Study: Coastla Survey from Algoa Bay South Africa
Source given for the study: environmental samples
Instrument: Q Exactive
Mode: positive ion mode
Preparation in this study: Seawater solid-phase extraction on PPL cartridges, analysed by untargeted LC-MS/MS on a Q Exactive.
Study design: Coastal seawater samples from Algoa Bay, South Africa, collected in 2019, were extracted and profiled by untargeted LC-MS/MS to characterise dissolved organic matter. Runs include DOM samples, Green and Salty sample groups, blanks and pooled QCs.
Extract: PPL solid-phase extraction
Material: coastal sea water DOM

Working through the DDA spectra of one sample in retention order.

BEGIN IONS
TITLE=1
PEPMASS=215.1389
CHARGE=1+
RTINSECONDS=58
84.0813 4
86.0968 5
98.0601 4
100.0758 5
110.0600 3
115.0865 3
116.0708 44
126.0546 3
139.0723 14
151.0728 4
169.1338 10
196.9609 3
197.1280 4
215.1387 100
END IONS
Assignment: Main product ions: 169.1338 C9H17N2O+, 116.0708 C5H10NO2+, 86.0968 C5H12N+. C10H19N2O3+; most likely C10H18N2O3 as [M+H]+. No structure assigned. Likely class: Carboxylic acids and derivatives. (p = 0.95)

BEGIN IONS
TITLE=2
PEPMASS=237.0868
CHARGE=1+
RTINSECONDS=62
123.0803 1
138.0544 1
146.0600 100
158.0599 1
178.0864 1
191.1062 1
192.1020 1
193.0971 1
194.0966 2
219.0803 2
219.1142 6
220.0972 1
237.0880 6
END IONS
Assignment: Ion formula C11H13N2O4+; adduct and structure open. (p = 0.99).
Possible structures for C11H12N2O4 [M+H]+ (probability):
  3-(3-hydroxy-2-oxo-2,3-dihydro-1H-indol-3-yl)-alanine, NC(CC1(O)C(=O)Nc2ccccc21)C(=O)O: 0.34
  O=C(O)C(Cc1c[nH]c2ccc(O)cc12)NO: 0.06
  Formylkynurenine, NC(CC(=O)c1ccccc1NC=O)C(=O)O: 0.04
  not listed: 0.56

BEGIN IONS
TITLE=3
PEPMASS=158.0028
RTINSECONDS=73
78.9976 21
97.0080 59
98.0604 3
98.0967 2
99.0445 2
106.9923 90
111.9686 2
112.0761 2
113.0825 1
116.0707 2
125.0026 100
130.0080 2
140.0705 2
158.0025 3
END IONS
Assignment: No annotation.

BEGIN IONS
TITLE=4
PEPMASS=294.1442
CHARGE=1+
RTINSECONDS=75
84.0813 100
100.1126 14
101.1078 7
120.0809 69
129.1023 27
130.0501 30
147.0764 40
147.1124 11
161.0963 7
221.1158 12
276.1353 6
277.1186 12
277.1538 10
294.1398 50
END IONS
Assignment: Main product ions: 277.1186 C14H17N2O4+, 147.0764 C5H11N2O3+, 130.0501 C5H8NO3+, 129.1023 C6H13N2O+, 120.0809 C8H10N+, 84.0813 C5H10N+. C14H19N3O4, [M+H]+: Phe-Gln or an isomer (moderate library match). NC(=O)CCC(NC(=O)C(N)Cc1ccccc1)C(=O)O. Belongs to Organic acids and derivatives / Carboxylic acids and derivatives.

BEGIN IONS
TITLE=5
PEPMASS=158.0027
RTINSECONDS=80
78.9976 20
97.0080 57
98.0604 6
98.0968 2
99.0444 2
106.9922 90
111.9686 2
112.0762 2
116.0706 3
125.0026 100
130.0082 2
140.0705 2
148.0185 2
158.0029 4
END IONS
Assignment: Unassigned.

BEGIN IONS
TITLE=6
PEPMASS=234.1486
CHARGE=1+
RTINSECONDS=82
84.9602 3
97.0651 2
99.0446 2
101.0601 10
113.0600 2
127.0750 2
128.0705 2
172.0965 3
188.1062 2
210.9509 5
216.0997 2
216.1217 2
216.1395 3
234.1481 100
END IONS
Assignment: Assigned ions: 216.1395 C14H18NO+, 127.0750 C7H11O2+, 113.0600 C6H9O2+, 101.0601 C5H9O2+, 99.0446 C5H7O2+, 97.0651 C6H9O+. Ion formula C14H20NO2+; adduct and structure open. (p = 0.96)

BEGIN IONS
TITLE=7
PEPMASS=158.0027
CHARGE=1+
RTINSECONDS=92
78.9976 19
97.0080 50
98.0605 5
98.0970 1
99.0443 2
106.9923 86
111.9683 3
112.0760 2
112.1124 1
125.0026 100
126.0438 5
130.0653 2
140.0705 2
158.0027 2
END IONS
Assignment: Unknown.

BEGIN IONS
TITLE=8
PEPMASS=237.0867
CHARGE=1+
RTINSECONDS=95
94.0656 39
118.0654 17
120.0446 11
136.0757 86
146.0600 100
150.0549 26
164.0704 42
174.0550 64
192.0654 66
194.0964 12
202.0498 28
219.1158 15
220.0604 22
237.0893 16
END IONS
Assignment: Assigned ions: 146.0600 C9H8NO+, 136.0757 C8H10NO+. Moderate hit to Formylkynurenine, N(C=O)c1ccccc1C(=O)CC(N)C(=O)O; C11H12N2O4 as [M+H]+. The formula is firmer than the structure. (Organooxygen compounds)

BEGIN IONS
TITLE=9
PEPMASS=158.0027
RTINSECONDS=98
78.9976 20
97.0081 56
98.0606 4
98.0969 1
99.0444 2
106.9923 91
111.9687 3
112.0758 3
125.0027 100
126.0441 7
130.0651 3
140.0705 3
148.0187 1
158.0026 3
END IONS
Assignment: Unassigned.

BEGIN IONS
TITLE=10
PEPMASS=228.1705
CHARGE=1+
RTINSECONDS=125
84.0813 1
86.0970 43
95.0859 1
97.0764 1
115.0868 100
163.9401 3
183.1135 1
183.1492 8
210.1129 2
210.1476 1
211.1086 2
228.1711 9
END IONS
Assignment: Fragments: 183.1492 C10H19N2O+, 115.0868 C5H11N2O+, 86.0970 C5H12N+. C11H22N3O2+; most likely C11H21N3O2 as [M+H]+. No structure assigned. Likely class: Carboxylic acids and derivatives. (p = 0.94).
Possible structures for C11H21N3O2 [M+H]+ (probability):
  1-[(2S)-2-amino-3-methylpentanoyl]pyrrolidine-2-carboxamide, CCC(C)C(N)C(=O)N1CCCC1C(N)=O: 0.06
  1-[(2S)-2-amino-4-methylpentanoyl]pyrrolidine-2-carboxamide, CC(C)CC(N)C(=O)N1CCCC1C(N)=O: 0.05
  not listed: 0.89

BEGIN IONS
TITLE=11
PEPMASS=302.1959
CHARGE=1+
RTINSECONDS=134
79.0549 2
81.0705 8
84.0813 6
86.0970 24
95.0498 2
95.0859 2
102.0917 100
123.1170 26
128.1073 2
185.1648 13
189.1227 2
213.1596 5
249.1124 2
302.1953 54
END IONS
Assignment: Tentative composition C15H28NO5+. (p = 0.74).
Possible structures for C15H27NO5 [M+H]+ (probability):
  CC1(C)CC(OC(=O)CCC(=O)O)CC(C)(C)N1CCO: 0.18
  CCON1C(C)(C)CC(OC(=O)CCC(=O)O)CC1(C)C: 0.05
  not listed: 0.77

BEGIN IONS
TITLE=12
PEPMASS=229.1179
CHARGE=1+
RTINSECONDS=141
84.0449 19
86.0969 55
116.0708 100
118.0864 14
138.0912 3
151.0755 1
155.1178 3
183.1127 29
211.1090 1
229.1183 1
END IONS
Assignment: Fragments: 183.1127 C9H15N2O2+, 116.0708 C5H10NO2+, 86.0969 C5H12N+. C10H17N2O4+; most likely C10H16N2O4 as [M+H]+. No structure assigned. Likely class: Carboxylic acids and derivatives. (p = 0.89).
Possible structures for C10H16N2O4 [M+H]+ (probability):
  Pyroglutamylvaline, CC(C)C(NC(=O)C1CCC(=O)N1)C(=O)O: 0.24
  Hydroxyprolyl-Proline, O=C(O)C1CCCN1C(=O)C1CC(O)CN1: 0.03
  CC(C)C(N)C(=O)N1C(=O)CCC1C(=O)O: 0.03
  not listed: 0.70

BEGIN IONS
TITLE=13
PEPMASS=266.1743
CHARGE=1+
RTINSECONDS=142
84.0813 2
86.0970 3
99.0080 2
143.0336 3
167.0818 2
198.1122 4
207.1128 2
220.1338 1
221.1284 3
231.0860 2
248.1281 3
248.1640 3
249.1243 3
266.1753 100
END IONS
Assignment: Ion formula C15H24NO3+; adduct and structure open. (p = 0.95)

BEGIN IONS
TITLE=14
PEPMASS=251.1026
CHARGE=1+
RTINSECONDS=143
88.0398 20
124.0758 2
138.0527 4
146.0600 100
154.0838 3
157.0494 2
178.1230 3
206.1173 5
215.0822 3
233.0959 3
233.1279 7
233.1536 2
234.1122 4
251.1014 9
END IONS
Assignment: Fragments: 146.0600 C9H8NO+, 88.0398 C3H6NO2+. C12H15N2O4+; most likely C12H14N2O4 as [M+H]+. No structure assigned. (p = 0.77).
Possible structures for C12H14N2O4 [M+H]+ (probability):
  COC(=O)C(N)CC1(O)C(=O)Nc2ccccc21 (in silico): 0.10
  not listed: 0.90

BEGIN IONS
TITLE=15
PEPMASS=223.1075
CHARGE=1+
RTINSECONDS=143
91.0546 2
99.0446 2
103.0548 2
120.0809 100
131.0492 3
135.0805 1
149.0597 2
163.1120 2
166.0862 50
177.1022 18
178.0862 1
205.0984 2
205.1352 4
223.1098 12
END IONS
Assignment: Marker ions: 120.0809 phenylalanine immonium. Putatively Glycyl-L-phenylalanine (C11H14N2O3, [M+H]+): NCC(=O)NC(Cc1ccccc1)C(=O)O. (Organic acids and derivatives > Carboxylic acids and derivatives)

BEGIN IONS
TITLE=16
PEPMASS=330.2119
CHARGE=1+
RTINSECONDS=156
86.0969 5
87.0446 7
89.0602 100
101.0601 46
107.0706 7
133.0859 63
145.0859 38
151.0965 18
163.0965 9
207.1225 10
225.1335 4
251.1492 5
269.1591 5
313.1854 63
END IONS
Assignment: Assigned ions: 133.0859 C6H13O3+, 89.0602 C4H9O2+. C13H32NO8+; most likely C13H28O8 as [M+NH4]+. No structure assigned. Likely class: Glycerolipids. (p = 0.99).
Possible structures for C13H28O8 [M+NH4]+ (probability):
  OCCOCCOCCOCC(O)COCCOCCO (in silico): 0.07
  OCCOCCOCCOCCOCC(O)COCCO (in silico): 0.04
  pentaerythritol ethoxylate (3/4 EO/OH), OCCOCC(COCCO)(COCCO)COCCO: 0.03
  not listed: 0.86

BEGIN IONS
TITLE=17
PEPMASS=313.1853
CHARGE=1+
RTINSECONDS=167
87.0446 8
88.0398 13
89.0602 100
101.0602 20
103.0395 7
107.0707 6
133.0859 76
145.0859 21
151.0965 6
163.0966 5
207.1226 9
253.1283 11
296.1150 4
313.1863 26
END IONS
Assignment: Assigned ions: 253.1283 C10H21O7+, 207.1226 C9H19O5+, 145.0859 C7H13O3+, 133.0859 C6H13O3+, 101.0602 C5H9O2+, 89.0602 C4H9O2+. C13H29O8+; most likely C13H28O8 as [M+H]+. No structure assigned. Likely class: Glycerolipids. (p = 0.96)

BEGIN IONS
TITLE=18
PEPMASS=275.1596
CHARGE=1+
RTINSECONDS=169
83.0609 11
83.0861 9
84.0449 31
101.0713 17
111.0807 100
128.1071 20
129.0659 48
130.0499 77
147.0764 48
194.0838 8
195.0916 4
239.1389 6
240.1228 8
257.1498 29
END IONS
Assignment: C12H23N2O5+; most likely C12H22N2O5 as [M+H]+. No structure assigned. Likely class: Carboxylic acids and derivatives. (p = 0.99).
Possible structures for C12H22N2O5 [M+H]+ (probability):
  N(2)-(3-hydroxy-3-methylhexanoyl)-glutamine, CCCC(C)(O)CC(=O)NC(CCC(N)=O)C(=O)O: 0.30
  5-amino-2-(3-hydroxyheptanoylamino)-5-oxopentanoic acid, CCCCC(O)CC(=O)NC(CCC(N)=O)C(=O)O (in silico): 0.03
  not listed: 0.67

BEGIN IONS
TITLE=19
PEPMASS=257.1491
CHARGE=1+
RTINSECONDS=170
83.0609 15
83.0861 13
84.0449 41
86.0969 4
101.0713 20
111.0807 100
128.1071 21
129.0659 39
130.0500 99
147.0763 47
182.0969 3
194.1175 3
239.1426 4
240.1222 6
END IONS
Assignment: Peaks explained: 130.0500 C5H8NO3+, 111.0807 C7H11O+. Ion formula C12H21N2O4+; adduct and structure open. Likely class: Carboxylic acids and derivatives. (p = 1.00)

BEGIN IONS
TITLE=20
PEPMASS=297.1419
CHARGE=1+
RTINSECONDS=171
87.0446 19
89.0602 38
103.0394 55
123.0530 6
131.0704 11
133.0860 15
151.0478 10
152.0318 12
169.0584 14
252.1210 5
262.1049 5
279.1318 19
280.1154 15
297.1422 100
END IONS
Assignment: C12H22N2NaO5+; most likely C12H22N2O5 as [M+Na]+. No structure assigned. Likely class: Carboxylic acids and derivatives. This ion alone may not settle the call. (p = 0.92)

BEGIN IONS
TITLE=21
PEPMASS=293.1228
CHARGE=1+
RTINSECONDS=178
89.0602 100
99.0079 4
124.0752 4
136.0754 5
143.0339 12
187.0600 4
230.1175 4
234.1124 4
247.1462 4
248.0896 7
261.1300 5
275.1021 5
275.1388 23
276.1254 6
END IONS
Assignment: Main product ions: 143.0339 C6H7O4+, 89.0602 C4H9O2+. C12H21O8+; most likely C12H20O8 as [M+H]+. No structure assigned. (p = 0.93).
Possible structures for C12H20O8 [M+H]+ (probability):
  bis[2-(2-hydroxyethoxy)ethyl] (Z)-but-2-enedioate, O=C(C=CC(=O)OCCOCCO)OCCOCCO: 0.49
  bis(4,4-dihydroxybutyl) (Z)-but-2-enedioate, O=C(C=CC(=O)OCCCC(O)O)OCCCC(O)O: 0.04
  not listed: 0.47

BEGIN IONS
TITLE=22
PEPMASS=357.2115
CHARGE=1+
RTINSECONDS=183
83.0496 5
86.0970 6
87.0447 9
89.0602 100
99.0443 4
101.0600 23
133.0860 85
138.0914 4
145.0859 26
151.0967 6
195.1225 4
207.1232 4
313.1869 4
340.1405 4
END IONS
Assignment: Main product ions: 145.0859 C7H13O3+, 133.0860 C6H13O3+, 101.0600 C5H9O2+, 89.0602 C4H9O2+. C15H33O9+; most likely C15H32O9 as [M+H]+. No structure assigned. Likely class: Glycerolipids. (p = 0.97).
Possible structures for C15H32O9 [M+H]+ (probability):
  1,3-bis[2-[2-(2-hydroxyethoxy)ethoxy]ethoxy]propan-2-ol, OCCOCCOCCOCC(O)COCCOCCOCCO: 0.10
  OCCOCCOCCOCCOCC(O)COCCOCCO (in silico): 0.07
  not listed: 0.83

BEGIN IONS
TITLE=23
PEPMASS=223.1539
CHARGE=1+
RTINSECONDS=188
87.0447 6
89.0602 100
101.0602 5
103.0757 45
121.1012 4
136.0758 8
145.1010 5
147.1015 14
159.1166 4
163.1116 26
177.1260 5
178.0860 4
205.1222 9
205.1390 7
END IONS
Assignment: Fragment formulas: 147.1015 C7H15O3+, 103.0757 C5H11O2+, 89.0602 C4H9O2+. C10H23O5+; most likely C10H22O5 as [M+H]+. No structure assigned. Likely class: Organooxygen compounds. (p = 0.95).
Possible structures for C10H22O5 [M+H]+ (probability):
  CC(O)COC(C)COCCOCCO (in silico): 0.16
  2-[2-[2-(2-hydroxyethoxy)ethoxy]propoxy]propan-1-ol, CC(CO)OCC(C)OCCOCCO: 0.08
  CC(CO)OC(C)COCCOCCO (in silico): 0.03
  not listed: 0.73

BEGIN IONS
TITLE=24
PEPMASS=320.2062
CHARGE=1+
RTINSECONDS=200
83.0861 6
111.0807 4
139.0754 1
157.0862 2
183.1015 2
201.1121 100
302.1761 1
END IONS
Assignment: Tentative composition C15H30NO6+. (p = 0.60)

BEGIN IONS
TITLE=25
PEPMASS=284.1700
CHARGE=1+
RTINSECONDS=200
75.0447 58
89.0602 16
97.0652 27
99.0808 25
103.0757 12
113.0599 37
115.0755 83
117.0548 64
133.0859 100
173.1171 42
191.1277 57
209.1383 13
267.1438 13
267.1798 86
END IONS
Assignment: Assigned ions: 133.0859 C6H13O3+, 115.0755 C6H11O2+. C11H26NO7+; most likely C11H22O7 as [M+NH4]+. No structure assigned. (p = 0.97)

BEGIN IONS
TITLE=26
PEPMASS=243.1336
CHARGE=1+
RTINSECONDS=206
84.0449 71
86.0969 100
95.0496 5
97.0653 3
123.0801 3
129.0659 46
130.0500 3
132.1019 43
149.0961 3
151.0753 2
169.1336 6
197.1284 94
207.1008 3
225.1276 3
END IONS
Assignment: Fragment formulas: 197.1284 C10H17N2O2+, 86.0969 C5H12N+, 84.0449 C4H6NO+. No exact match. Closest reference: Pyroglutamylvaline, CC(C)C(NC(=O)C1CCC(=O)N1)C(=O)O ([M+H]+ 229.1183), shifted by +14.0157 (+CH2). Ion C11H19N2O4+, neutral C11H18N2O4. The link is tentative.

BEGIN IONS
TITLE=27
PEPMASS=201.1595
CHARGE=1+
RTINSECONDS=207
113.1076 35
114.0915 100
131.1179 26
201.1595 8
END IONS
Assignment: Peaks explained: 131.1179 C6H15N2O+, 114.0915 C6H12NO+, 113.1076 C6H13N2+. C10H21N2O2+; most likely C10H20N2O2 as [M+H]+. No structure assigned. (p = 0.98)

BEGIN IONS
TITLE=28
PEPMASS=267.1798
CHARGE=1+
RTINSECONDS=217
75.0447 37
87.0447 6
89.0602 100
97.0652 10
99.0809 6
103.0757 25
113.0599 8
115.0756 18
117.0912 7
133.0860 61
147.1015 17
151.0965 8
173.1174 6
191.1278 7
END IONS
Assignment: Fragments: 133.0860 C6H13O3+, 89.0602 C4H9O2+, 75.0447 C3H7O2+. Ion formula C12H27O6+; adduct and structure open. (p = 1.00)

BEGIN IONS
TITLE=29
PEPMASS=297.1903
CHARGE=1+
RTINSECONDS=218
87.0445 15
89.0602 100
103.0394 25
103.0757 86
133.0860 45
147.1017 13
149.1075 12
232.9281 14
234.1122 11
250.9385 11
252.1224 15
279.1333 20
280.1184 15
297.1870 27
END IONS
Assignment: Fragment formulas: 133.0860 C6H13O3+, 103.0757 C5H11O2+, 89.0602 C4H9O2+. C13H29O7+; most likely C13H28O7 as [M+H]+. No structure assigned. (p = 0.96).
Possible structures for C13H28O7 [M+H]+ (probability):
  hexaethylene glycol monomethyl ether, COCCOCCOCCOCCOCCOCCO: 0.46
  not listed: 0.54

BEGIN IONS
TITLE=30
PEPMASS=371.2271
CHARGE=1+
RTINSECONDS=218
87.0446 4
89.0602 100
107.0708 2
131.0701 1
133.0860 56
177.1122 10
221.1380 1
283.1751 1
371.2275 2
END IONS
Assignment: Ion formula C16H35O9+; adduct and structure open. Likely class: Organooxygen compounds. Possibly formed in the source. (p = 0.99)
